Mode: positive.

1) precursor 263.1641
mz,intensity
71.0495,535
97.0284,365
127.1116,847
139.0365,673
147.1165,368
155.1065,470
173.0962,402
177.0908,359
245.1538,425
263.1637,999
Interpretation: Assigned ions: 245.1538 C16H21O2+, 155.1065 C9H15O2+, 127.1116 C8H15O+, 71.0495 C4H7O+. The ion is C16H23O3+. RT 240 s.

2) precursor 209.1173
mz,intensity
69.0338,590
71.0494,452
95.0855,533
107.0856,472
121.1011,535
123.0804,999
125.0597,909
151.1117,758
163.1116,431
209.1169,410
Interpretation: Main product ions: 125.0597 C7H9O2+, 123.0804 C8H11O+. The ion is C12H17O3+. RT 237 s.

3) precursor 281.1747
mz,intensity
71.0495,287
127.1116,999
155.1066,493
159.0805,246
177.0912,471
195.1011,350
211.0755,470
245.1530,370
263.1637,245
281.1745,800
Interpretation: Fragment formulas: 245.1530 C16H21O2+, 195.1011 C11H15O3+, 177.0912 C11H13O2+, 155.1066 C9H15O2+, 127.1116 C8H15O+, 71.0495 C4H7O+. The ion is C16H25O4+. RT 240 s.

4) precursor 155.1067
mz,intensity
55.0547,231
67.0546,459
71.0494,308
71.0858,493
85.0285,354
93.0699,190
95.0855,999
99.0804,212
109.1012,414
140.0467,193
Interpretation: Assigned ions: 109.1012 C8H13+, 95.0855 C7H11+, 71.0858 C5H11+, 67.0546 C5H7+. The ion is C9H15O2+. RT 237 s.

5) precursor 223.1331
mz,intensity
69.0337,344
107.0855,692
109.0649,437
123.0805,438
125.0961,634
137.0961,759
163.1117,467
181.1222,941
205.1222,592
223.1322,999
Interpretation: Main product ions: 181.1222 C11H17O2+, 137.0961 C9H13O+. The ion is C13H19O3+. RT 237 s.

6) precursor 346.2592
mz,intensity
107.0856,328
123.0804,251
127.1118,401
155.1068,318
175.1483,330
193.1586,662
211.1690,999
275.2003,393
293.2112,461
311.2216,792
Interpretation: Assigned ions: 311.2216 C18H31O4+, 293.2112 C18H29O3+, 275.2003 C18H27O2+, 211.1690 C13H23O2+, 175.1483 C13H19+, 127.1118 C8H15O+. C18H36NO5+; most likely C18H32O5 as [M+NH4]+. No structure assigned. RT 238 s.

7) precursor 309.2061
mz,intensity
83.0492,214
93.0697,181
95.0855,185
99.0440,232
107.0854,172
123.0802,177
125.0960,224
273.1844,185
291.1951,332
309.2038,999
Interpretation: No annotation. RT 241 s.

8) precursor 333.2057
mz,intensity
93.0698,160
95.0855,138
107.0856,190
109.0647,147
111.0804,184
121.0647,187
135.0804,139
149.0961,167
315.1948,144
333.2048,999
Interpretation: Main product ions: 121.0647 C8H9O+, 111.0804 C7H11O+, 107.0856 C8H11+. The ion is C20H29O4+. RT 239 s.

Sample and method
Source given for the study: environmental samples
Acquired on: Q Exactive
Method: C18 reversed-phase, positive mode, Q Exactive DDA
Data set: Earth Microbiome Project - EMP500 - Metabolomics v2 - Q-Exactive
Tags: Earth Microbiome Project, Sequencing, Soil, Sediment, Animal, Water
